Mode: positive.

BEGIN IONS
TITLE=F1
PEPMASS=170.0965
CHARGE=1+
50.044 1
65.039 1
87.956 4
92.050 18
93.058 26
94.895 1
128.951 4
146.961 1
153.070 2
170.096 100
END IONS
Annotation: The ion is C12H12N+. Estimated probability 1.00. Retention time: 7.6 min.
Assigned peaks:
- m/z 170.096 C12H12N+ precursor
- m/z 153.070 C12H9+ (NH3 lost)
- m/z 93.058 C6H7N+•
- m/z 92.050 C6H6N+ (C6H6 lost)

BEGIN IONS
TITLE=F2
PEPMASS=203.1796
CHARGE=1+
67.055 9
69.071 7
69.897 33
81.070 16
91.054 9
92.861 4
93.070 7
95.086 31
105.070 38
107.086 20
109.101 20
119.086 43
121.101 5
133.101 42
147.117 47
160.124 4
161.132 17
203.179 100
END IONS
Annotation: The ion is C15H23+. Estimated probability 1.00. Retention time: 7.7 min.
Assigned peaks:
- m/z 203.179 C15H23+ precursor
- m/z 161.132 C12H17+ (C3H6 lost)
- m/z 147.117 C11H15+ (C4H8 lost)
- m/z 133.101 C10H13+ (C5H10 lost)
- m/z 121.101 C9H13+ (C6H10 lost)
- m/z 119.086 C9H11+ (C6H12 lost)
- m/z 109.101 C8H13+ (C7H10 lost)
- m/z 107.086 C8H11+ (C7H12 lost)
- m/z 105.070 C8H9+ (C7H14 lost)
- m/z 95.086 C7H11+ (C8H12 lost)
- m/z 93.070 C7H9+ (C8H14 lost)
- m/z 91.054 C7H7+ (C8H16 lost)
- m/z 81.070 C6H9+ (C9H14 lost)
- m/z 69.071 C5H9+ (C10H14 lost)
- m/z 67.055 C5H7+ (C10H16 lost)

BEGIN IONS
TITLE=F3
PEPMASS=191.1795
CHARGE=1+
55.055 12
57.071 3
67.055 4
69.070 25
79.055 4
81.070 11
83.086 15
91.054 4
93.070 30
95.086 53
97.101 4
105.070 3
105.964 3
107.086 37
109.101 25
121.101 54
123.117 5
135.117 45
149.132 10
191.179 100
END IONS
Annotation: The ion is C14H23+. Estimated probability 1.00. Retention time: 7.7 min.
Assigned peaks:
- m/z 191.179 C14H23+ precursor
- m/z 149.132 C11H17+ (C3H6 lost)
- m/z 135.117 C10H15+ (C4H8 lost)
- m/z 123.117 C9H15+ (C5H8 lost)
- m/z 121.101 C9H13+ (C5H10 lost)
- m/z 109.101 C8H13+ (C6H10 lost)
- m/z 107.086 C8H11+ (C6H12 lost)
- m/z 105.070 C8H9+ (C6H14 lost)
- m/z 97.101 C7H13+ (C7H10 lost)
- m/z 95.086 C7H11+ (C7H12 lost)
- m/z 93.070 C7H9+ (C7H14 lost)
- m/z 91.054 C7H7+ (C7H16 lost)
- m/z 83.086 C6H11+ (C8H12 lost)
- m/z 81.070 C6H9+ (C8H14 lost)
- m/z 79.055 C6H7+ (C8H16 lost)
- m/z 69.070 C5H9+ (C9H14 lost)
- m/z 67.055 C5H7+ (C9H16 lost)
- m/z 57.071 C4H9+ (C10H14 lost)
- m/z 55.055 C4H7+ (C10H16 lost)

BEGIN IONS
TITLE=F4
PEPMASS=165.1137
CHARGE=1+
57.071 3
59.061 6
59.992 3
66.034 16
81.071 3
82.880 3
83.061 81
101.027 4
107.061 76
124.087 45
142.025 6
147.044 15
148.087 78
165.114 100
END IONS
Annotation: The ion is C8H13N4+. Estimated probability 1.00. Retention time: 7.7 min.
Assigned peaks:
- m/z 165.114 C8H13N4+ precursor
- m/z 148.087 C8H10N3+ (NH3 lost)
- m/z 124.087 C6H10N3+ (C2H3N lost)
- m/z 107.061 C6H7N2+ (C2H6N2 lost)
- m/z 83.061 C4H7N2+ (C4H6N2 lost)
- m/z 66.034 C4H4N+ (C4H9N3 lost)
- m/z 59.061 C2H7N2+ (C6H6N2 lost)

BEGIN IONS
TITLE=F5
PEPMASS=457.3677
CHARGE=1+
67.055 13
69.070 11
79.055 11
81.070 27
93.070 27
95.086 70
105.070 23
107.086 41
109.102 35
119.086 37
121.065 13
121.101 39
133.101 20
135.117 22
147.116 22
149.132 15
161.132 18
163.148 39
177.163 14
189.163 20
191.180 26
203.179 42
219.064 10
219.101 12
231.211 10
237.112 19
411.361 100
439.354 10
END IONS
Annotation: Ion C30H49O3+, likely [M+H]+ of C30H48O3; structure open. Class: Prenol lipids. Estimated probability 0.95. Retention time: 7.7 min.
Chance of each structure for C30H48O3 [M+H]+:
- Oleanolic acid, CC1(C)CCC2(C(=O)O)CCC3(C)C(=CCC4C5(C)CCC(O)C(C)(C)C5CCC43C)C2C1, p=30%
- Ursolic acid, CC1CCC2(C(=O)O)CCC3(C)C(=CCC4C5(C)CCC(O)C(C)(C)C5CCC43C)C2C1C, p=15%
- CC(C)=C1CCC2(C(=O)O)CCC3(C)C(CCC4C5(C)CCC(O)C(C)(C)C5CCC43C)C12, p=8%
- 28-oxoallobetulin, CC1(C)CCC23CCC4(C)C(CCC5C6(C)CCC(O)C(C)(C)C6CCC54C)C2C1OC3=O, p=4%
- Maprounic acid, CC1(C)CCC2(C(=O)O)CC=C3C(C)(CCC4C3(C)CCC3C(C)(C)C(O)CCC43C)C2C1, p=3%
- other, p=40%
Assigned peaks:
- m/z 411.361 C29H47O+ (CH2O2 lost)
- m/z 231.211 C17H27+
- m/z 219.101 C13H15O3+
- m/z 203.179 C15H23+
- m/z 191.180 C14H23+
- m/z 189.163 C14H21+
- m/z 177.163 C13H21+
- m/z 163.148 C12H19+
- m/z 161.132 C12H17+
- m/z 149.132 C11H17+
- m/z 147.116 C11H15+
- m/z 135.117 C10H15+
- m/z 133.101 C10H13+
- m/z 121.101 C9H13+
- m/z 121.065 C8H9O+
- m/z 119.086 C9H11+
- m/z 109.102 C8H13+
- m/z 107.086 C8H11+
- m/z 105.070 C8H9+
- m/z 95.086 C7H11+
- m/z 93.070 C7H9+
- m/z 81.070 C6H9+
- m/z 79.055 C6H7+
- m/z 69.070 C5H9+
- m/z 67.055 C5H7+

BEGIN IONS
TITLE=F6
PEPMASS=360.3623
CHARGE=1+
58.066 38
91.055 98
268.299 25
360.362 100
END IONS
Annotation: [M]+ of C25H46N: Cetalkonium, CCCCCCCCCCCCCCCC[N+](C)(C)Cc1ccccc1, or an isomer much like it. Estimated probability 0.97. Retention time: 7.7 min.
Chance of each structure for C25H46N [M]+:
- Cetalkonium, CCCCCCCCCCCCCCCC[N+](C)(C)Cc1ccccc1, p=97%
- other, p=3%
Assigned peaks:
- m/z 360.362 C25H46N+ precursor
- m/z 268.299 C18H38N+ (C7H8 lost)
- m/z 91.055 C7H7+
- m/z 58.066 C3H8N+

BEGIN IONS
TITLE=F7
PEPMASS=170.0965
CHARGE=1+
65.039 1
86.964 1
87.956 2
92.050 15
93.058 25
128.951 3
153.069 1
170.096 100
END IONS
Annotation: The ion is C12H12N+. Estimated probability 1.00. Retention time: 7.7 min.
Assigned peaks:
- m/z 170.096 C12H12N+ precursor
- m/z 93.058 C6H7N+•
- m/z 92.050 C6H6N+ (C6H6 lost)
- m/z 65.039 C5H5+ (C7H7N lost)

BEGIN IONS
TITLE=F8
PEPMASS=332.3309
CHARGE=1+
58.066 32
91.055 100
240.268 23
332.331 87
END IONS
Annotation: The ion is C23H42N+. Estimated probability 1.00. Retention time: 7.8 min.
Assigned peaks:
- m/z 332.331 C23H42N+ precursor
- m/z 240.268 C16H34N+ (C7H8 lost)
- m/z 91.055 C7H7+
- m/z 58.066 C3H8N+

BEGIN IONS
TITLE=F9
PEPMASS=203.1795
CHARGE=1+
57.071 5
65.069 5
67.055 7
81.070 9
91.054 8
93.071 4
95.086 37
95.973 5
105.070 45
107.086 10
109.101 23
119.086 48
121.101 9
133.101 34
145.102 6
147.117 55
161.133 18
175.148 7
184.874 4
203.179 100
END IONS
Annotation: The ion is C15H23+. Estimated probability 1.00. Retention time: 7.8 min.
Assigned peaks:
- m/z 203.179 C15H23+ precursor
- m/z 175.148 C13H19+ (C2H4 lost)
- m/z 161.133 C12H17+ (C3H6 lost)
- m/z 147.117 C11H15+ (C4H8 lost)
- m/z 145.102 C11H13+ (C4H10 lost)
- m/z 133.101 C10H13+ (C5H10 lost)
- m/z 121.101 C9H13+ (C6H10 lost)
- m/z 119.086 C9H11+ (C6H12 lost)
- m/z 109.101 C8H13+ (C7H10 lost)
- m/z 107.086 C8H11+ (C7H12 lost)
- m/z 105.070 C8H9+ (C7H14 lost)
- m/z 95.086 C7H11+ (C8H12 lost)
- m/z 93.071 C7H9+ (C8H14 lost)
- m/z 91.054 C7H7+ (C8H16 lost)
- m/z 81.070 C6H9+ (C9H14 lost)
- m/z 67.055 C5H7+ (C10H16 lost)
- m/z 57.071 C4H9+ (C11H14 lost)

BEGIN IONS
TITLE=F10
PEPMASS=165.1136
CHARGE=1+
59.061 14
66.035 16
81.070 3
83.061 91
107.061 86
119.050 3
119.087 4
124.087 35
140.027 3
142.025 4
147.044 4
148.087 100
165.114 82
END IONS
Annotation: The ion is C8H13N4+. Estimated probability 1.00. Retention time: 7.9 min.
Assigned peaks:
- m/z 165.114 C8H13N4+ precursor
- m/z 148.087 C8H10N3+ (NH3 lost)
- m/z 124.087 C6H10N3+ (C2H3N lost)
- m/z 107.061 C6H7N2+ (C2H6N2 lost)
- m/z 83.061 C4H7N2+ (C4H6N2 lost)
- m/z 66.035 C4H4N+ (C4H9N3 lost)
- m/z 59.061 C2H7N2+ (C6H6N2 lost)

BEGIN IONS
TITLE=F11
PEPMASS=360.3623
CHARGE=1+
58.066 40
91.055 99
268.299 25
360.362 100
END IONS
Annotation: [M]+ of C25H46N: Cetalkonium, CCCCCCCCCCCCCCCC[N+](C)(C)Cc1ccccc1, or an isomer much like it. Estimated probability 0.97. Retention time: 7.9 min.
Chance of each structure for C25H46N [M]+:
- Cetalkonium, CCCCCCCCCCCCCCCC[N+](C)(C)Cc1ccccc1, p=97%
- other, p=3%
Assigned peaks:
- m/z 360.362 C25H46N+ precursor
- m/z 268.299 C18H38N+ (C7H8 lost)
- m/z 91.055 C7H7+
- m/z 58.066 C3H8N+

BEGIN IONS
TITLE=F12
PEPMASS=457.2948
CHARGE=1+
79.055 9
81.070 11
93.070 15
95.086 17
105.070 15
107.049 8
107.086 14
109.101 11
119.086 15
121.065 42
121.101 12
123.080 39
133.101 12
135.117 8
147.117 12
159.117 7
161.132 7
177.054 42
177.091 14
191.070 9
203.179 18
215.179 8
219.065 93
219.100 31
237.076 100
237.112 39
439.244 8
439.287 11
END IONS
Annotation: The ion is C28H41O5+. Estimated probability 0.99. Retention time: 7.9 min.
Assigned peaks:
- m/z 439.287 C28H39O4+ (H2O lost)
- m/z 237.112 C13H17O4+
- m/z 237.076 C12H13O5+
- m/z 219.065 C12H11O4+
- m/z 215.179 C16H23+
- m/z 203.179 C15H23+
- m/z 191.070 C11H11O3+
- m/z 177.091 C11H13O2+
- m/z 177.054 C10H9O3+
- m/z 161.132 C12H17+
- m/z 159.117 C12H15+
- m/z 147.117 C11H15+
- m/z 135.117 C10H15+
- m/z 133.101 C10H13+
- m/z 123.080 C8H11O+
- m/z 121.101 C9H13+
- m/z 121.065 C8H9O+
- m/z 119.086 C9H11+
- m/z 109.101 C8H13+
- m/z 107.086 C8H11+
- m/z 107.049 C7H7O+
- m/z 105.070 C8H9+
- m/z 95.086 C7H11+
- m/z 93.070 C7H9+
- m/z 81.070 C6H9+
- m/z 79.055 C6H7+

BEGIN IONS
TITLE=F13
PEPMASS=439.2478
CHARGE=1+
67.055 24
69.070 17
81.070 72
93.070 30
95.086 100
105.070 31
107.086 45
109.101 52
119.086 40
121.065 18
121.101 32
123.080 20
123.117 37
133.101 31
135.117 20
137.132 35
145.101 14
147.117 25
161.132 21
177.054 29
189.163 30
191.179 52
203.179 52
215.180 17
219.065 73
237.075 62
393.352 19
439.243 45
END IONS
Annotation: Tentative composition C27H35O5+. Estimated probability 0.76. Retention time: 7.9 min.
Assigned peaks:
- m/z 237.075 C12H13O5+
- m/z 219.065 C12H11O4+
- m/z 215.180 C16H23+
- m/z 203.179 C15H23+
- m/z 191.179 C14H23+
- m/z 189.163 C14H21+
- m/z 177.054 C10H9O3+
- m/z 161.132 C12H17+
- m/z 147.117 C11H15+
- m/z 145.101 C11H13+
- m/z 137.132 C10H17+
- m/z 135.117 C10H15+
- m/z 133.101 C10H13+
- m/z 123.117 C9H15+
- m/z 123.080 C8H11O+
- m/z 121.101 C9H13+
- m/z 121.065 C8H9O+
- m/z 119.086 C9H11+
- m/z 109.101 C8H13+
- m/z 107.086 C8H11+
- m/z 105.070 C8H9+
- m/z 95.086 C7H11+
- m/z 93.070 C7H9+
- m/z 81.070 C6H9+
- m/z 69.070 C5H9+
- m/z 67.055 C5H7+

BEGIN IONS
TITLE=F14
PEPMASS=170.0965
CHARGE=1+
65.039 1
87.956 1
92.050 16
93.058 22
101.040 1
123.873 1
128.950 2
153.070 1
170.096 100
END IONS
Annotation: The ion is C12H12N+. Class: Benzene and substituted derivatives. Estimated probability 1.00. Retention time: 7.9 min.
Assigned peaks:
- m/z 170.096 C12H12N+ precursor
- m/z 153.070 C12H9+ (NH3 lost)
- m/z 93.058 C6H7N+•
- m/z 92.050 C6H6N+ (C6H6 lost)
- m/z 65.039 C5H5+ (C7H7N lost)

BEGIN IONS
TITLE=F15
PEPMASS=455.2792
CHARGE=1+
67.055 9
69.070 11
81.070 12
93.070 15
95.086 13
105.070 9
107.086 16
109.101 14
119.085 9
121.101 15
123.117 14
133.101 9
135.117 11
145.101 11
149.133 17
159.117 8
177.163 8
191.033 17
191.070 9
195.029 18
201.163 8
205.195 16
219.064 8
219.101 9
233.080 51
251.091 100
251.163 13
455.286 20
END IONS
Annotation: The ion is C28H39O5+. Estimated probability 1.00. Retention time: 7.9 min.
Assigned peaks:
- m/z 251.091 C13H15O5+
- m/z 233.080 C13H13O4+
- m/z 219.101 C13H15O3+
- m/z 205.195 C15H25+
- m/z 201.163 C15H21+
- m/z 195.029 C9H7O5+
- m/z 191.070 C11H11O3+
- m/z 191.033 C10H7O4+
- m/z 177.163 C13H21+
- m/z 159.117 C12H15+
- m/z 149.133 C11H17+
- m/z 145.101 C11H13+
- m/z 135.117 C10H15+
- m/z 133.101 C10H13+
- m/z 123.117 C9H15+
- m/z 121.101 C9H13+
- m/z 119.085 C9H11+
- m/z 109.101 C8H13+
- m/z 107.086 C8H11+
- m/z 105.070 C8H9+
- m/z 95.086 C7H11+
- m/z 93.070 C7H9+
- m/z 81.070 C6H9+
- m/z 69.070 C5H9+
- m/z 67.055 C5H7+

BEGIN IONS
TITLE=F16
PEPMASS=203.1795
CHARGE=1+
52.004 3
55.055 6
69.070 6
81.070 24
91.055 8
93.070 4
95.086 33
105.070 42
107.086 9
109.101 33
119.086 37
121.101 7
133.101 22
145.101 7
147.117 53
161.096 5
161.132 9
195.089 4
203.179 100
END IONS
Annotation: The ion is C15H23+. Estimated probability 1.00. Retention time: 8.1 min.
Assigned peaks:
- m/z 203.179 C15H23+ precursor
- m/z 161.132 C12H17+ (C3H6 lost)
- m/z 147.117 C11H15+ (C4H8 lost)
- m/z 145.101 C11H13+ (C4H10 lost)
- m/z 133.101 C10H13+ (C5H10 lost)
- m/z 121.101 C9H13+ (C6H10 lost)
- m/z 119.086 C9H11+ (C6H12 lost)
- m/z 109.101 C8H13+ (C7H10 lost)
- m/z 107.086 C8H11+ (C7H12 lost)
- m/z 105.070 C8H9+ (C7H14 lost)
- m/z 95.086 C7H11+ (C8H12 lost)
- m/z 93.070 C7H9+ (C8H14 lost)
- m/z 91.055 C7H7+ (C8H16 lost)
- m/z 81.070 C6H9+ (C9H14 lost)
- m/z 69.070 C5H9+ (C10H14 lost)
- m/z 55.055 C4H7+ (C11H16 lost)

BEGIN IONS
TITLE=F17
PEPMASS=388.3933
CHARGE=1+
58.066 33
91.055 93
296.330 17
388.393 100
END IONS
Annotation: The ion is C27H50N+. Estimated probability 1.00. Retention time: 8.1 min.
Assigned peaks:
- m/z 388.393 C27H50N+ precursor
- m/z 296.330 C20H42N+ (C7H8 lost)
- m/z 91.055 C7H7+
- m/z 58.066 C3H8N+

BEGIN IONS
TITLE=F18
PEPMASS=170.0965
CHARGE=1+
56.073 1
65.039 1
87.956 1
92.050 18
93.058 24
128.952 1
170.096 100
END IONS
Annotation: The ion is C12H12N+. Estimated probability 1.00. Retention time: 8.1 min.
Assigned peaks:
- m/z 170.096 C12H12N+ precursor
- m/z 93.058 C6H7N+•
- m/z 92.050 C6H6N+ (C6H6 lost)
- m/z 65.039 C5H5+ (C7H7N lost)

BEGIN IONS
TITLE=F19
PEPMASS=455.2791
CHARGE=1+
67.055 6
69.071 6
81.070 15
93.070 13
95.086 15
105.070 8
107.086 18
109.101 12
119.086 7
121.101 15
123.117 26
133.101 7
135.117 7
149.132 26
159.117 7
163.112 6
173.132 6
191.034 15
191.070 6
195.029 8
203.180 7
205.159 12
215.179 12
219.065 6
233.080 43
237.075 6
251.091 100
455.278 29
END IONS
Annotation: The ion is C28H39O5+. Estimated probability 1.00. Retention time: 8.1 min.
Chance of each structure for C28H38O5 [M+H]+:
- CC1=CC2C(CCC3(C)Oc4c(c(O)c(C=O)c(O)c4C(=O)CC(C)C)CC3CC1)C2(C)C, p=7%
- Euglobal IVa, CC1=CCCC2(C)Oc3c(C=O)c(O)c(C=O)c(O)c3C(CC(C)C)C2C2C(CC1)C2(C)C, p=6%
- Macrocarpal C, C=C1CCC2C(C3C1CCC3(C)C(CC(C)C)c1c(O)c(C=O)c(O)c(C=O)c1O)C2(C)C, p=5%
- C=C(C)C1C=C2C(C)CCC(Cc3c(O)c(C=O)c(O)c(C(=O)CC(C)C)c3O)C2(C)CC1, p=4%
- other, p=78%
Assigned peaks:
- m/z 455.278 C28H39O5+ precursor
- m/z 251.091 C13H15O5+
- m/z 237.075 C12H13O5+
- m/z 233.080 C13H13O4+
- m/z 219.065 C12H11O4+
- m/z 215.179 C16H23+
- m/z 205.159 C14H21O+
- m/z 203.180 C15H23+
- m/z 195.029 C9H7O5+
- m/z 191.070 C11H11O3+
- m/z 191.034 C10H7O4+
- m/z 173.132 C13H17+
- m/z 163.112 C11H15O+
- m/z 159.117 C12H15+
- m/z 149.132 C11H17+
- m/z 135.117 C10H15+
- m/z 133.101 C10H13+
- m/z 123.117 C9H15+
- m/z 121.101 C9H13+
- m/z 119.086 C9H11+
- m/z 109.101 C8H13+
- m/z 107.086 C8H11+
- m/z 105.070 C8H9+
- m/z 95.086 C7H11+
- m/z 93.070 C7H9+
- m/z 81.070 C6H9+
- m/z 69.071 C5H9+
- m/z 67.055 C5H7+

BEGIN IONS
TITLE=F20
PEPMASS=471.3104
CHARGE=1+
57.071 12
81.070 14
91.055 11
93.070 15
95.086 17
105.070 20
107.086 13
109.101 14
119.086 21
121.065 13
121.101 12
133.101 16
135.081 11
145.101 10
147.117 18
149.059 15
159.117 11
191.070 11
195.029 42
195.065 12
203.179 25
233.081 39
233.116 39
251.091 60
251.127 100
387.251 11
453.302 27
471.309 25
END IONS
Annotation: The ion is C29H43O5+. Estimated probability 0.99. Retention time: 8.2 min.
Assigned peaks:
- m/z 471.309 C29H43O5+ precursor
- m/z 453.302 C29H41O4+ (H2O lost)
- m/z 251.127 C14H19O4+
- m/z 251.091 C13H15O5+
- m/z 233.081 C13H13O4+
- m/z 203.179 C15H23+
- m/z 195.065 C10H11O4+
- m/z 195.029 C9H7O5+
- m/z 191.070 C11H11O3+
- m/z 159.117 C12H15+
- m/z 149.059 C9H9O2+
- m/z 147.117 C11H15+
- m/z 145.101 C11H13+
- m/z 135.081 C9H11O+
- m/z 133.101 C10H13+
- m/z 121.101 C9H13+
- m/z 121.065 C8H9O+
- m/z 119.086 C9H11+
- m/z 109.101 C8H13+
- m/z 107.086 C8H11+
- m/z 105.070 C8H9+
- m/z 95.086 C7H11+
- m/z 93.070 C7H9+
- m/z 91.055 C7H7+
- m/z 81.070 C6H9+
- m/z 57.071 C4H9+

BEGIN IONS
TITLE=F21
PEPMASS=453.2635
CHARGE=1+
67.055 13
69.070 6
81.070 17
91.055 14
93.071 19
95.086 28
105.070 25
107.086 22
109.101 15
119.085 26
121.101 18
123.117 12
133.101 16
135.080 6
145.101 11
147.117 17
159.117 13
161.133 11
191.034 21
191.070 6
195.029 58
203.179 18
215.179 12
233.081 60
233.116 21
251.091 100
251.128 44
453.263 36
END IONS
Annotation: The ion is C28H37O5+. Estimated probability 0.96. Retention time: 8.2 min.
Assigned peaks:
- m/z 453.263 C28H37O5+ precursor
- m/z 251.128 C14H19O4+
- m/z 251.091 C13H15O5+
- m/z 233.081 C13H13O4+
- m/z 215.179 C16H23+
- m/z 203.179 C15H23+
- m/z 195.029 C9H7O5+
- m/z 191.070 C11H11O3+
- m/z 191.034 C10H7O4+
- m/z 161.133 C12H17+
- m/z 159.117 C12H15+
- m/z 147.117 C11H15+
- m/z 145.101 C11H13+
- m/z 135.080 C9H11O+
- m/z 133.101 C10H13+
- m/z 123.117 C9H15+
- m/z 121.101 C9H13+
- m/z 119.085 C9H11+
- m/z 109.101 C8H13+
- m/z 107.086 C8H11+
- m/z 105.070 C8H9+
- m/z 95.086 C7H11+
- m/z 93.071 C7H9+
- m/z 91.055 C7H7+
- m/z 81.070 C6H9+
- m/z 69.070 C5H9+
- m/z 67.055 C5H7+

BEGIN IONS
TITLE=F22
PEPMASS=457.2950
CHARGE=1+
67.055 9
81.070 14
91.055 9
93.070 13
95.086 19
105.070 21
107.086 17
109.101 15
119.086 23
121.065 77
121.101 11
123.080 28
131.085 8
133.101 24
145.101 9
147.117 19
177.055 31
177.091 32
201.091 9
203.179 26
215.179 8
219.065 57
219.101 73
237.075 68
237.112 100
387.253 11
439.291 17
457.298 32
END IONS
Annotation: The ion is C28H41O5+. Estimated probability 0.99. Retention time: 8.2 min.
Assigned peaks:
- m/z 457.298 C28H41O5+ precursor
- m/z 387.253 C24H35O4+ (C4H6O lost)
- m/z 237.112 C13H17O4+
- m/z 237.075 C12H13O5+
- m/z 219.065 C12H11O4+
- m/z 215.179 C16H23+
- m/z 203.179 C15H23+
- m/z 201.091 C13H13O2+
- m/z 177.091 C11H13O2+
- m/z 177.055 C10H9O3+
- m/z 147.117 C11H15+
- m/z 145.101 C11H13+
- m/z 133.101 C10H13+
- m/z 131.085 C10H11+
- m/z 123.080 C8H11O+
- m/z 121.101 C9H13+
- m/z 121.065 C8H9O+
- m/z 119.086 C9H11+
- m/z 109.101 C8H13+
- m/z 107.086 C8H11+
- m/z 105.070 C8H9+
- m/z 95.086 C7H11+
- m/z 93.070 C7H9+
- m/z 91.055 C7H7+
- m/z 81.070 C6H9+
- m/z 67.055 C5H7+

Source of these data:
Instrument: Q Exactive Plus
Run details: state: CA; material: backyard soil; setting: city: Ladera Ranch; extract: methanol/dichloromethane/ethyl acetate/acetonitrile 1:1:1:1; method: C18 reverse phase, positive mode, Q Exactive Plus
Data set: Universtiy of Oklahoma USA soils 2019
Keywords: soil, citizen science
MassIVE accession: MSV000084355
